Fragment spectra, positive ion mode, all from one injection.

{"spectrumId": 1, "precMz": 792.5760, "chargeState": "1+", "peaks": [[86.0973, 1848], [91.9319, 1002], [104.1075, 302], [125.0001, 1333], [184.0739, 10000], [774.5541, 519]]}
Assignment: [M+H]+ of PC 34:1;O2, C42H82NO10P. (p = 0.93). RT = 300 s.
Peak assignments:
- 86.0973 C5H12N+
- 125.0001 C2H6O4P+
- 184.0739 C5H15NO4P+

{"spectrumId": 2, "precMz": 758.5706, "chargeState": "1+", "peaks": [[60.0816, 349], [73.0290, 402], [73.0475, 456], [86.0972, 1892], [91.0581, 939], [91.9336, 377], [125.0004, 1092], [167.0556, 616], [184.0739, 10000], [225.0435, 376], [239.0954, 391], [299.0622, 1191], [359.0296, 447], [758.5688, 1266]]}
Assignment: Fragments are those of a phosphatidylcholine. Mass fits PC 34:2, C42H80NO8P, as [M+H]+. Only the total of carbons and double bonds is known. RT = 309 s.
Peak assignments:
- 73.0290 C3H5O2+
- 86.0972 C5H12N+
- 125.0004 C2H6O4P+
- 184.0739 C5H15NO4P+
- 758.5688 C42H81NO8P+ (precursor)

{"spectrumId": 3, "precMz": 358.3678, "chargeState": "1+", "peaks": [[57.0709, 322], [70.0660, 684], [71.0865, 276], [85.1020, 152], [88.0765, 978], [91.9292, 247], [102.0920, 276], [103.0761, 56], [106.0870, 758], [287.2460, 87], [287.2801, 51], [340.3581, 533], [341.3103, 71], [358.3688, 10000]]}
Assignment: Composition C22H48NO2+; not identified further. (p = 1.00). RT = 292 s.
Peak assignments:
- 57.0709 C4H9+
- 71.0865 C5H11+
- 85.1020 C6H13+
- 103.0761 C5H11O2+
- 340.3581 C22H46NO+
- 358.3688 C22H48NO2+ (precursor)

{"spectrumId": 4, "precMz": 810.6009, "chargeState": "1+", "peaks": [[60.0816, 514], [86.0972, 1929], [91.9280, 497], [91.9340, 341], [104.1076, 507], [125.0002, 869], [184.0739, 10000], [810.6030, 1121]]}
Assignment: [M+H]+ of PC 38:4, C46H84NO8P (rule-based lipid annotation). RT = 297 s.
Peak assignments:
- 60.0816 C3H10N+
- 86.0972 C5H12N+
- 104.1076 C5H14NO+
- 125.0002 C2H6O4P+
- 184.0739 C5H15NO4P+
- 810.6030 C46H85NO8P+ (precursor)

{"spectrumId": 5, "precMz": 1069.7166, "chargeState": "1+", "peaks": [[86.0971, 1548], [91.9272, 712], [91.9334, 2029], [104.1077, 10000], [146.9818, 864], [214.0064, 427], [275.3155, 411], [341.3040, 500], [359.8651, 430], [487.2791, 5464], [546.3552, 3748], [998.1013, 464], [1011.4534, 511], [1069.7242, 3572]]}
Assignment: Composition C52H108N2NaO14P2+; not identified further. (p = 0.99). RT = 298 s.
Peak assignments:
- 86.0971 C5H12N+
- 104.1077 C5H14NO+
- 341.3040 C21H41O3+
- 1069.7242 C52H108N2NaO14P2+ (precursor)

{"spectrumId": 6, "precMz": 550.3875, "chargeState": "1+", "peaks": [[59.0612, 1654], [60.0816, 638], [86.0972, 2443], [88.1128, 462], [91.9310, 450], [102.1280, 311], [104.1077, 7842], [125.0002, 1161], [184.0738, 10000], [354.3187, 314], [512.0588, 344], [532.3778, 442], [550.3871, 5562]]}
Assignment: Fragments are those of a lysophosphatidylcholine. Mass fits LPC 20:1, C28H56NO7P, as [M+H]+. RT = 300 s.
Peak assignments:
- 60.0816 C3H10N+
- 86.0972 C5H12N+
- 88.1128 C5H14N+
- 104.1077 C5H14NO+
- 125.0002 C2H6O4P+
- 184.0738 C5H15NO4P+
- 532.3778 C28H55NO6P+
- 550.3871 C28H57NO7P+ (precursor)

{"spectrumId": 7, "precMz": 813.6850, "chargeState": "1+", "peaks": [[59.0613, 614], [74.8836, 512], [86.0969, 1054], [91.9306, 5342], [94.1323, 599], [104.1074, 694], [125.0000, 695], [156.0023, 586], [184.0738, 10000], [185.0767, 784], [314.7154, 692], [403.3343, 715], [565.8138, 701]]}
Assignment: [M+H]+ of SM 42:2;O2, C47H93N2O6P (rule-based lipid annotation). Sum composition; the individual chains are not resolved. RT = 303 s.
Peak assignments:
- 59.0613 C2H7N2+
- 86.0969 C5H12N+
- 104.1074 C5H14NO+
- 184.0738 C5H15NO4P+

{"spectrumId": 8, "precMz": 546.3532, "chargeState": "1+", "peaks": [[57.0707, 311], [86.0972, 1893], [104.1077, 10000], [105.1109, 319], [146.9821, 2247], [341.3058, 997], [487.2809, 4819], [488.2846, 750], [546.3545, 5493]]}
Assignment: Composition C26H54NNaO7P+; not identified further. Class: Glycerophospholipids. (p = 1.00). RT = 302 s.
Peak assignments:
- 86.0972 C5H12N+
- 104.1077 C5H14NO+
- 146.9821 C2H5NaO4P+
- 341.3058 C21H41O3+
- 487.2809 C23H45NaO7P+
- 546.3545 C26H54NNaO7P+ (precursor)

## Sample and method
Organism or sample type: Homo sapiens
Acquired on: Q-Exactive
Preparation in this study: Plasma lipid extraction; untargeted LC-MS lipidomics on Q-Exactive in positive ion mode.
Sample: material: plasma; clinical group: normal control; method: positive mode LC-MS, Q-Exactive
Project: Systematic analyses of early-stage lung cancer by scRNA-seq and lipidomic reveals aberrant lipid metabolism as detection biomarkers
